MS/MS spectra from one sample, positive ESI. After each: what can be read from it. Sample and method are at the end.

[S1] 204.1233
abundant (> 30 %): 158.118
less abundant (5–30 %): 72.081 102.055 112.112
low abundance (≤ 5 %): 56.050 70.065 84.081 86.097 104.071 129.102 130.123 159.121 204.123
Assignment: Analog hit: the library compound | CC(C)CC(NC(Cc1ccccc1)C(=O)O)C(=O)O | [M+H]+ | delta -76.0313 | -C6H4. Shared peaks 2, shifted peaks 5. Formula C9H17NO4, [M+H]+. The link is tentative. RT 0.5 min.
Peak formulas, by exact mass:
- 204.123 C9H18NO4+ (precursor)
- 158.118 C8H16NO2+
- 130.123 C7H16NO+
- 112.112 C7H14N+
- 102.055 C4H8NO2+
- 86.097 C5H12N+
- 70.065 C4H8N+
- 56.050 C3H6N+

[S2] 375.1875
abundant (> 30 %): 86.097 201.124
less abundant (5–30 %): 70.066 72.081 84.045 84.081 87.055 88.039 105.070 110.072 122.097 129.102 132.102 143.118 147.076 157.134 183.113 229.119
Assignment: Ion C15H27N4O7+, likely [M+H]+ of C15H26N4O7; structure open. RT 0.6 min.
Peak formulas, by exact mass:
- 229.119 C10H17N2O4+
- 201.124 C9H17N2O3+
- 183.113 C9H15N2O2+
- 157.134 C8H17N2O+
- 147.076 C5H11N2O3+
- 143.118 C7H15N2O+
- 132.102 C6H14NO2+
- 129.102 C6H13N2O+
- 122.097 C8H12N+
- 110.072 C5H8N3+
- 105.070 C8H9+
- 88.039 C3H6NO2+
- 87.055 C3H7N2O+
- 86.097 C5H12N+
- 84.081 C5H10N+
- 84.045 C4H6NO+
- 72.081 C4H10N+
- 70.066 C4H8N+

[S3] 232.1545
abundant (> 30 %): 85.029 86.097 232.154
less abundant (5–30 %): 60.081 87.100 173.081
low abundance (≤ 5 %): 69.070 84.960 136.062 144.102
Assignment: Fragments are those of a acylcarnitine. Mass fits CAR 4:0, C11H21NO4, as [M+H]+. Branching and the place of the chain on the backbone are not determined. RT 0.7 min.
Peak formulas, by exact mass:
- 232.154 C11H22NO4+ (precursor)
- 173.081 C8H13O4+
- 86.097 C5H12N+
- 85.029 C4H5O2+
- 60.081 C3H10N+

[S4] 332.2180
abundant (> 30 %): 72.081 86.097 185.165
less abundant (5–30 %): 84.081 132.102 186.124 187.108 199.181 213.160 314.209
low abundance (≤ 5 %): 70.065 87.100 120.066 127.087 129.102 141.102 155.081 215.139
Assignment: Ion C15H30N3O5+, likely [M+H]+ of C15H29N3O5; structure open. RT 0.8 min.
Possible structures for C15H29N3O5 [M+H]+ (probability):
- 9% Leu-Val-Thr, CC(C)CC(N)C(=O)NC(C(=O)NC(C(=O)O)C(C)O)C(C)C
- 3% Ile-Val-Thr, CCC(C)C(N)C(=O)NC(C(=O)NC(C(=O)O)C(C)O)C(C)C
- 88% something else
Peak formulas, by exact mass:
- 314.209 C15H28N3O4+
- 215.139 C10H19N2O3+
- 213.160 C11H21N2O2+
- 199.181 C11H23N2O+
- 187.108 C8H15N2O3+
- 186.124 C8H16N3O2+
- 185.165 C10H21N2O+
- 132.102 C6H14NO2+
- 129.102 C6H13N2O+
- 86.097 C5H12N+
- 84.081 C5H10N+
- 72.081 C4H10N+
- 70.065 C4H8N+

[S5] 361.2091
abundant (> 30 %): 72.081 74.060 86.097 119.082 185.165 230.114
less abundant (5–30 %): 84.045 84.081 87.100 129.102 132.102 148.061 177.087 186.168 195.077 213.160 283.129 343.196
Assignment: Ion C15H29N4O6+, likely [M+H]+ of C15H28N4O6; structure open. RT 0.8 min.
Peak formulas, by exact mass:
- 343.196 C15H27N4O5+
- 283.129 C13H19N2O5+
- 230.114 C9H16N3O4+
- 213.160 C11H21N2O2+
- 195.077 C9H11N2O3+
- 185.165 C10H21N2O+
- 177.087 C6H13N2O4+
- 148.061 C5H10NO4+
- 132.102 C6H14NO2+
- 129.102 C6H13N2O+
- 119.082 C4H11N2O2+
- 86.097 C5H12N+
- 84.081 C5H10N+
- 84.045 C4H6NO+
- 74.060 C3H8NO+
- 72.081 C4H10N+

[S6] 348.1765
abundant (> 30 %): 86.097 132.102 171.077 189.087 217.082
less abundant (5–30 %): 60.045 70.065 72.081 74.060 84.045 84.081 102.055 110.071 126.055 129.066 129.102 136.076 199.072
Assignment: Ion C14H26N3O7+, likely [M+H]+ of C14H25N3O7; structure open. RT 1.0 min.
Peak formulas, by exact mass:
- 217.082 C8H13N2O5+
- 199.072 C8H11N2O4+
- 189.087 C7H13N2O4+
- 171.077 C7H11N2O3+
- 136.076 C8H10NO+
- 132.102 C6H14NO2+
- 129.102 C6H13N2O+
- 129.066 C5H9N2O2+
- 126.055 C6H8NO2+
- 110.071 C5H8N3+
- 102.055 C4H8NO2+
- 86.097 C5H12N+
- 84.081 C5H10N+
- 84.045 C4H6NO+
- 74.060 C3H8NO+
- 72.081 C4H10N+
- 70.065 C4H8N+
- 60.045 C2H6NO+

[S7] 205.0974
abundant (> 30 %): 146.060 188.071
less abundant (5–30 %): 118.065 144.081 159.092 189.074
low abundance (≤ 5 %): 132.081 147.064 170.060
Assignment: C11H12N2O2, seen as [M+H]+. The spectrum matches Tryptophan, NC(Cc1c[nH]c2ccccc12)C(=O)O (MSI level 2). Could also be O=C(O)CNCc1c[nH]c2ccccc12. (Organoheterocyclic compounds > Indoles and derivatives). RT 1.0 min.
Peak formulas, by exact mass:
- 188.071 C11H10NO2+
- 170.060 C11H8NO+
- 159.092 C10H11N2+
- 146.060 C9H8NO+
- 144.081 C10H10N+
- 132.081 C9H10N+
- 118.065 C8H8N+

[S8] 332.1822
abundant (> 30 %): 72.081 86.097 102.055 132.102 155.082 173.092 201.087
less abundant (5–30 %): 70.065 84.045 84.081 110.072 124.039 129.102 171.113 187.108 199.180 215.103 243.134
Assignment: Ion C14H26N3O6+, likely [M+H]+ of C14H25N3O6; structure open. RT 1.1 min.
Peak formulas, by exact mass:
- 243.134 C11H19N2O4+
- 215.103 C9H15N2O4+
- 201.087 C8H13N2O4+
- 199.180 C11H23N2O+
- 187.108 C8H15N2O3+
- 173.092 C7H13N2O3+
- 171.113 C8H15N2O2+
- 155.082 C7H11N2O2+
- 132.102 C6H14NO2+
- 129.102 C6H13N2O+
- 124.039 C6H6NO2+
- 110.072 C5H8N3+
- 102.055 C4H8NO2+
- 86.097 C5H12N+
- 84.081 C5H10N+
- 84.045 C4H6NO+
- 72.081 C4H10N+
- 70.065 C4H8N+

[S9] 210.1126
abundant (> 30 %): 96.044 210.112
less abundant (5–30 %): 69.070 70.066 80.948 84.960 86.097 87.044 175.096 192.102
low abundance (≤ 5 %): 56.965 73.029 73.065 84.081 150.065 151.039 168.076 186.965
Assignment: Ion formula C11H16NO3+; adduct and structure open. RT 1.2 min.
Peak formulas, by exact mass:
- 210.112 C11H16NO3+ (precursor)
- 192.102 C11H14NO2+
- 151.039 C8H7O3+
- 96.044 C5H6NO+
- 87.044 C4H7O2+
- 86.097 C5H12N+
- 84.081 C5H10N+
- 73.065 C4H9O+
- 73.029 C3H5O2+
- 70.066 C4H8N+
- 69.070 C5H9+

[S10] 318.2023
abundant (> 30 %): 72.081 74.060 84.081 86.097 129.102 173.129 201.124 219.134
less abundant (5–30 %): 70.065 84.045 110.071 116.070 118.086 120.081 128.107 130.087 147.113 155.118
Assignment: Ion C14H28N3O5+, likely [M+H]+ of C14H27N3O5; structure open. RT 1.3 min.
Possible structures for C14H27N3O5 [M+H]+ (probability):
- 26% Val-Thr-Val, CC(C)C(N)C(=O)NC(C(=O)NC(C(=O)O)C(C)C)C(C)O
- 74% something else
Peak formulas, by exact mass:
- 219.134 C9H19N2O4+
- 201.124 C9H17N2O3+
- 173.129 C8H17N2O2+
- 155.118 C8H15N2O+
- 147.113 C6H15N2O2+
- 130.087 C6H12NO2+
- 129.102 C6H13N2O+
- 128.107 C7H14NO+
- 120.081 C8H10N+
- 118.086 C5H12NO2+
- 116.070 C5H10NO2+
- 110.071 C5H8N3+
- 86.097 C5H12N+
- 84.081 C5H10N+
- 84.045 C4H6NO+
- 74.060 C3H8NO+
- 72.081 C4H10N+
- 70.065 C4H8N+

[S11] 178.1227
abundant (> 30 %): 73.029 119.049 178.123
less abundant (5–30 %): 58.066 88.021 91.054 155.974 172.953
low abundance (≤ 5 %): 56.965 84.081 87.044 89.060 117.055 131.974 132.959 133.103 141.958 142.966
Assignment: Ion formula C11H16NO+; adduct and structure open. RT 1.4 min.
Possible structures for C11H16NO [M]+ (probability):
- 40% trimethyl(phenacyl)azanium, C[N+](C)(C)CC(=O)c1ccccc1
- 14% (2-formylphenyl)methyl-trimethylazanium, C[N+](C)(C)Cc1ccccc1C=O
- 10% (3-formylphenyl)methyl-trimethylazanium, C[N+](C)(C)Cc1cccc(C=O)c1
- 3% (4-formylphenyl)methyl-trimethylazanium, C[N+](C)(C)Cc1ccc(C=O)cc1
- 33% something else
Peak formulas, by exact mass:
- 178.123 C11H16NO+ (precursor)
- 119.049 C8H7O+
- 91.054 C7H7+
- 84.081 C5H10N+
- 58.066 C3H8N+

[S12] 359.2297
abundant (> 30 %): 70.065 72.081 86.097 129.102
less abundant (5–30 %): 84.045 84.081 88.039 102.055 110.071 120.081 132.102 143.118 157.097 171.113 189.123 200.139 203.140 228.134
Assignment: Ion C16H31N4O5+, likely [M+H]+ of C16H30N4O5; structure open. RT 1.8 min.
Peak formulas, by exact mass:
- 228.134 C10H18N3O3+
- 203.140 C9H19N2O3+
- 200.139 C9H18N3O2+
- 189.123 C8H17N2O3+
- 171.113 C8H15N2O2+
- 157.097 C7H13N2O2+
- 143.118 C7H15N2O+
- 132.102 C6H14NO2+
- 129.102 C6H13N2O+
- 120.081 C8H10N+
- 110.071 C5H8N3+
- 102.055 C4H8NO2+
- 88.039 C3H6NO2+
- 86.097 C5H12N+
- 84.081 C5H10N+
- 84.045 C4H6NO+
- 72.081 C4H10N+
- 70.065 C4H8N+

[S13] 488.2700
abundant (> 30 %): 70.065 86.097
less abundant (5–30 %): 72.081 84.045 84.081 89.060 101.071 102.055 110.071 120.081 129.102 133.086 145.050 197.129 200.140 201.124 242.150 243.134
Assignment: Ion formula C21H38N5O8+; adduct and structure open. RT 2.1 min.
Peak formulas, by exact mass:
- 243.134 C11H19N2O4+
- 242.150 C11H20N3O3+
- 201.124 C9H17N2O3+
- 200.140 C9H18N3O2+
- 197.129 C10H17N2O2+
- 133.086 C6H13O3+
- 129.102 C6H13N2O+
- 120.081 C8H10N+
- 110.071 C5H8N3+
- 102.055 C4H8NO2+
- 101.071 C4H9N2O+
- 89.060 C4H9O2+
- 86.097 C5H12N+
- 84.081 C5H10N+
- 84.045 C4H6NO+
- 72.081 C4H10N+
- 70.065 C4H8N+

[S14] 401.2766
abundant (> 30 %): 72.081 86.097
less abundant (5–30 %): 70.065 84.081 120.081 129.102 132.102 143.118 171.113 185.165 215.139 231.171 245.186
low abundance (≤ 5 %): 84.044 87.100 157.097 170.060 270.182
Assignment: Ion C19H37N4O5+, likely [M+H]+ of C19H36N4O5; structure open. Likely class: Polypeptides. RT 2.2 min.
Peak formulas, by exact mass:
- 270.182 C13H24N3O3+
- 245.186 C12H25N2O3+
- 231.171 C11H23N2O3+
- 215.139 C10H19N2O3+
- 185.165 C10H21N2O+
- 171.113 C8H15N2O2+
- 170.060 C11H8NO+
- 157.097 C7H13N2O2+
- 143.118 C7H15N2O+
- 132.102 C6H14NO2+
- 129.102 C6H13N2O+
- 120.081 C8H10N+
- 86.097 C5H12N+
- 84.081 C5H10N+
- 84.044 C4H6NO+
- 72.081 C4H10N+
- 70.065 C4H8N+

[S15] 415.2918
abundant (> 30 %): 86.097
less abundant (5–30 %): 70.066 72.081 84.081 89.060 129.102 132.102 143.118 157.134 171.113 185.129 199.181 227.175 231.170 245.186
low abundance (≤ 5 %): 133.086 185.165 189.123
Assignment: Ion C20H39N4O5+, likely [M+H]+ of C20H38N4O5; structure open. Likely class: Polypeptides. RT 2.2 min.
Possible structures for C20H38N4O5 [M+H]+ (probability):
- 7% CCC(C)C(NC(=O)C(NC(=O)C(NC(=O)C(C)N)C(C)CC)C(C)C)C(=O)O (in silico)
- 3% CCC(C)C(NC(=O)C(C)N)C(=O)NC(C(=O)NC(CC(C)C)C(=O)O)C(C)C (in silico)
- 90% something else
Peak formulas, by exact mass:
- 245.186 C12H25N2O3+
- 231.170 C11H23N2O3+
- 227.175 C12H23N2O2+
- 199.181 C11H23N2O+
- 189.123 C8H17N2O3+
- 185.165 C10H21N2O+
- 185.129 C9H17N2O2+
- 171.113 C8H15N2O2+
- 157.134 C8H17N2O+
- 143.118 C7H15N2O+
- 132.102 C6H14NO2+
- 129.102 C6H13N2O+
- 86.097 C5H12N+
- 84.081 C5H10N+
- 72.081 C4H10N+
- 70.066 C4H8N+

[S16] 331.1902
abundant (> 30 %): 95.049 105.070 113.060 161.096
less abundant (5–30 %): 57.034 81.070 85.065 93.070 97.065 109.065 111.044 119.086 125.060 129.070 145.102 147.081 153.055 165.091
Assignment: Ion C20H27O4+, likely [M+H]+ of C20H26O4; structure open. RT 3.0 min.
Peak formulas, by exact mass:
- 165.091 C10H13O2+
- 161.096 C11H13O+
- 153.055 C8H9O3+
- 147.081 C10H11O+
- 145.102 C11H13+
- 129.070 C10H9+
- 125.060 C7H9O2+
- 119.086 C9H11+
- 113.060 C6H9O2+
- 111.044 C6H7O2+
- 109.065 C7H9O+
- 105.070 C8H9+
- 97.065 C6H9O+
- 95.049 C6H7O+
- 93.070 C7H9+
- 85.065 C5H9O+
- 81.070 C6H9+
- 57.034 C3H5O+

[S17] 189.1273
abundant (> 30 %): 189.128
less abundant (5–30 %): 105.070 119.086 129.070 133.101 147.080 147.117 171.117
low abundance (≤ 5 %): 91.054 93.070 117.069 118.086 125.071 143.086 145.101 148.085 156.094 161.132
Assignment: Ion formula C13H17O+; adduct and structure open. RT 3.2 min.
Peak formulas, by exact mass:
- 189.128 C13H17O+ (precursor)
- 171.117 C13H15+
- 161.132 C12H17+
- 147.117 C11H15+
- 147.080 C10H11O+
- 145.101 C11H13+
- 143.086 C11H11+
- 133.101 C10H13+
- 129.070 C10H9+
- 119.086 C9H11+
- 117.069 C9H9+
- 105.070 C8H9+
- 93.070 C7H9+
- 91.054 C7H7+

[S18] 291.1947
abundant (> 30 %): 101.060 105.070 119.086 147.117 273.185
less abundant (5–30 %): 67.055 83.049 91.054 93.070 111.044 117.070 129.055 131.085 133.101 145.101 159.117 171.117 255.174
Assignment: Level 3: related to FA 20:4;O, with -C2H6 (-30.0470 Da). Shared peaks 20, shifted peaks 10. Formula C18H26O3, [M+H]+. Treat the relationship as a lead only. RT 3.2 min.
Peak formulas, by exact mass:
- 273.185 C18H25O2+
- 255.174 C18H23O+
- 171.117 C13H15+
- 159.117 C12H15+
- 147.117 C11H15+
- 145.101 C11H13+
- 133.101 C10H13+
- 131.085 C10H11+
- 129.055 C6H9O3+
- 119.086 C9H11+
- 117.070 C9H9+
- 111.044 C6H7O2+
- 105.070 C8H9+
- 101.060 C5H9O2+
- 93.070 C7H9+
- 91.054 C7H7+
- 83.049 C5H7O+
- 67.055 C5H7+

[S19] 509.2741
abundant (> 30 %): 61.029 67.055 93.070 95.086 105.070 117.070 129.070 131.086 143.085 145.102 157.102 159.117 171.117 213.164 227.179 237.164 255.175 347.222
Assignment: Ion formula C27H41O9+; adduct and structure open. RT 3.2 min.
Peak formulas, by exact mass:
- 347.222 C21H31O4+
- 255.175 C18H23O+
- 237.164 C18H21+
- 227.179 C17H23+
- 213.164 C16H21+
- 171.117 C13H15+
- 159.117 C12H15+
- 157.102 C12H13+
- 145.102 C11H13+
- 143.085 C11H11+
- 131.086 C10H11+
- 129.070 C10H9+
- 117.070 C9H9+
- 105.070 C8H9+
- 95.086 C7H11+
- 93.070 C7H9+
- 67.055 C5H7+
- 61.029 C2H5O2+

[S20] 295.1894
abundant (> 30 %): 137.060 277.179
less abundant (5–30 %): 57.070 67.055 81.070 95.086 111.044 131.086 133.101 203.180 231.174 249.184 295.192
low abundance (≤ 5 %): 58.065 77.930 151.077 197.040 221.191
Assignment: Ion formula C17H27O4+; adduct and structure open. RT 3.5 min.
Peak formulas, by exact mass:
- 295.192 C17H27O4+ (precursor)
- 277.179 C17H25O3+
- 249.184 C16H25O2+
- 231.174 C16H23O+
- 221.191 C15H25O+
- 203.180 C15H23+
- 137.060 C8H9O2+
- 133.101 C10H13+
- 131.086 C10H11+
- 111.044 C6H7O2+
- 95.086 C7H11+
- 81.070 C6H9+
- 67.055 C5H7+
- 57.070 C4H9+

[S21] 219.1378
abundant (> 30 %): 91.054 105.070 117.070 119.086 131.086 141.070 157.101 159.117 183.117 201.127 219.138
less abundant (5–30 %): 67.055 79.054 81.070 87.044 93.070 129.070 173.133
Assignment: Ion formula C14H19O2+; adduct and structure open. RT 3.5 min.
Peak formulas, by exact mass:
- 219.138 C14H19O2+ (precursor)
- 201.127 C14H17O+
- 183.117 C14H15+
- 173.133 C13H17+
- 159.117 C12H15+
- 157.101 C12H13+
- 141.070 C11H9+
- 131.086 C10H11+
- 129.070 C10H9+
- 119.086 C9H11+
- 117.070 C9H9+
- 105.070 C8H9+
- 93.070 C7H9+
- 91.054 C7H7+
- 87.044 C4H7O2+
- 81.070 C6H9+
- 79.054 C6H7+
- 67.055 C5H7+

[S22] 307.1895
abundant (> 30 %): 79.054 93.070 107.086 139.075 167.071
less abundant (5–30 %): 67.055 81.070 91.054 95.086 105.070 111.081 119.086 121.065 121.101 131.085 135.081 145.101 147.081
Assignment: Ion formula C18H27O4+; adduct and structure open. RT 3.6 min.
Peak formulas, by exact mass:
- 167.071 C9H11O3+
- 147.081 C10H11O+
- 145.101 C11H13+
- 139.075 C8H11O2+
- 135.081 C9H11O+
- 131.085 C10H11+
- 121.101 C9H13+
- 121.065 C8H9O+
- 119.086 C9H11+
- 111.081 C7H11O+
- 107.086 C8H11+
- 105.070 C8H9+
- 95.086 C7H11+
- 93.070 C7H9+
- 91.054 C7H7+
- 81.070 C6H9+
- 79.054 C6H7+
- 67.055 C5H7+

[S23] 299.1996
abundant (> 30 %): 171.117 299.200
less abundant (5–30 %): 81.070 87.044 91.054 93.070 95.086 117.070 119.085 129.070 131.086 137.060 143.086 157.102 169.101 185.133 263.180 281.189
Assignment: Ion formula C20H27O2+; adduct and structure open. RT 3.6 min.
Peak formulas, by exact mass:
- 299.200 C20H27O2+ (precursor)
- 281.189 C20H25O+
- 263.180 C20H23+
- 185.133 C14H17+
- 171.117 C13H15+
- 169.101 C13H13+
- 157.102 C12H13+
- 143.086 C11H11+
- 137.060 C8H9O2+
- 131.086 C10H11+
- 129.070 C10H9+
- 119.085 C9H11+
- 117.070 C9H9+
- 95.086 C7H11+
- 93.070 C7H9+
- 91.054 C7H7+
- 87.044 C4H7O2+
- 81.070 C6H9+

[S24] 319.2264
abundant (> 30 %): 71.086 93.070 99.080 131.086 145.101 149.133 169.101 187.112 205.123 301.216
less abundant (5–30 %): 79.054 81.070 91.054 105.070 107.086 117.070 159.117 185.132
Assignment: Ion formula C20H31O3+; adduct and structure open. RT 3.7 min.
Peak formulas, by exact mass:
- 301.216 C20H29O2+
- 205.123 C13H17O2+
- 187.112 C13H15O+
- 185.132 C14H17+
- 169.101 C13H13+
- 159.117 C12H15+
- 149.133 C11H17+
- 145.101 C11H13+
- 131.086 C10H11+
- 117.070 C9H9+
- 107.086 C8H11+
- 105.070 C8H9+
- 99.080 C6H11O+
- 93.070 C7H9+
- 91.054 C7H7+
- 81.070 C6H9+
- 79.054 C6H7+
- 71.086 C5H11+

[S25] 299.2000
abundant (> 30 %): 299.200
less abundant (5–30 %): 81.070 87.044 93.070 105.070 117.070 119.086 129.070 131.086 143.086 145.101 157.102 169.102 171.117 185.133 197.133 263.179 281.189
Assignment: Ion formula C20H27O2+; adduct and structure open. RT 3.8 min.
Peak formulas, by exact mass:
- 299.200 C20H27O2+ (precursor)
- 281.189 C20H25O+
- 263.179 C20H23+
- 197.133 C15H17+
- 185.133 C14H17+
- 171.117 C13H15+
- 169.102 C13H13+
- 157.102 C12H13+
- 145.101 C11H13+
- 143.086 C11H11+
- 131.086 C10H11+
- 129.070 C10H9+
- 119.086 C9H11+
- 117.070 C9H9+
- 105.070 C8H9+
- 93.070 C7H9+
- 87.044 C4H7O2+
- 81.070 C6H9+

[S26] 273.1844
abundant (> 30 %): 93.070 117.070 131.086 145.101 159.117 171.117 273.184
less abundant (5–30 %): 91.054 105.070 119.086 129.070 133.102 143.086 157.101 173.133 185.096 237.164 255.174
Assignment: Ion formula C18H25O2+; adduct and structure open. RT 3.8 min.
Peak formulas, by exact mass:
- 273.184 C18H25O2+ (precursor)
- 255.174 C18H23O+
- 237.164 C18H21+
- 185.096 C13H13O+
- 173.133 C13H17+
- 171.117 C13H15+
- 159.117 C12H15+
- 157.101 C12H13+
- 145.101 C11H13+
- 143.086 C11H11+
- 133.102 C10H13+
- 131.086 C10H11+
- 129.070 C10H9+
- 119.086 C9H11+
- 117.070 C9H9+
- 105.070 C8H9+
- 93.070 C7H9+
- 91.054 C7H7+

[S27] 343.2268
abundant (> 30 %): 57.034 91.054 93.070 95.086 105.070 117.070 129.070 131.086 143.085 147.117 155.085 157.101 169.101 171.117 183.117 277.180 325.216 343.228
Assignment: Ion formula C22H31O3+; adduct and structure open. RT 3.8 min.
Possible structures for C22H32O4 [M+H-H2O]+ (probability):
- 7% Iloprost, CC#CCC(C)C(O)C=CC1C(O)CC2CC(=CCCCC(=O)O)CC21
- 93% something else
Peak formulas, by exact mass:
- 343.228 C22H31O3+ (precursor)
- 325.216 C22H29O2+
- 277.180 C17H25O3+
- 183.117 C14H15+
- 171.117 C13H15+
- 169.101 C13H13+
- 157.101 C12H13+
- 155.085 C12H11+
- 147.117 C11H15+
- 143.085 C11H11+
- 131.086 C10H11+
- 129.070 C10H9+
- 117.070 C9H9+
- 105.070 C8H9+
- 95.086 C7H11+
- 93.070 C7H9+
- 91.054 C7H7+
- 57.034 C3H5O+

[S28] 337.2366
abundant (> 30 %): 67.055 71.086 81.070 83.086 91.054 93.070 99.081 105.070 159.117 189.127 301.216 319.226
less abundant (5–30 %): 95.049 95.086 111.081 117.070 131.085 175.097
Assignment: Ion formula C20H33O4+; adduct and structure open. RT 3.9 min.
Peak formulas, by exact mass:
- 319.226 C20H31O3+
- 301.216 C20H29O2+
- 189.127 C13H17O+
- 175.097 C8H15O4+
- 159.117 C12H15+
- 131.085 C10H11+
- 117.070 C9H9+
- 111.081 C7H11O+
- 105.070 C8H9+
- 99.081 C6H11O+
- 95.086 C7H11+
- 95.049 C6H7O+
- 93.070 C7H9+
- 91.054 C7H7+
- 83.086 C6H11+
- 81.070 C6H9+
- 71.086 C5H11+
- 67.055 C5H7+

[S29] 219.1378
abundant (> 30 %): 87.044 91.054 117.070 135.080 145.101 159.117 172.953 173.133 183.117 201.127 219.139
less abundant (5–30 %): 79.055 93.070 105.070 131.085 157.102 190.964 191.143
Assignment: Ion formula C14H19O2+; adduct and structure open. RT 3.9 min.
Peak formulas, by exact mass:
- 219.139 C14H19O2+ (precursor)
- 201.127 C14H17O+
- 191.143 C13H19O+
- 183.117 C14H15+
- 173.133 C13H17+
- 159.117 C12H15+
- 157.102 C12H13+
- 145.101 C11H13+
- 135.080 C9H11O+
- 131.085 C10H11+
- 117.070 C9H9+
- 105.070 C8H9+
- 93.070 C7H9+
- 91.054 C7H7+
- 87.044 C4H7O2+
- 79.055 C6H7+

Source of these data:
Source given for the study: environmental samples
MS platform: Q Exactive
Preparation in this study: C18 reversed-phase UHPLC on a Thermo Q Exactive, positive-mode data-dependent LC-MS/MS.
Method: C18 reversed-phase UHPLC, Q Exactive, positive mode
Study: EMP 500 Metabolomics
MassIVE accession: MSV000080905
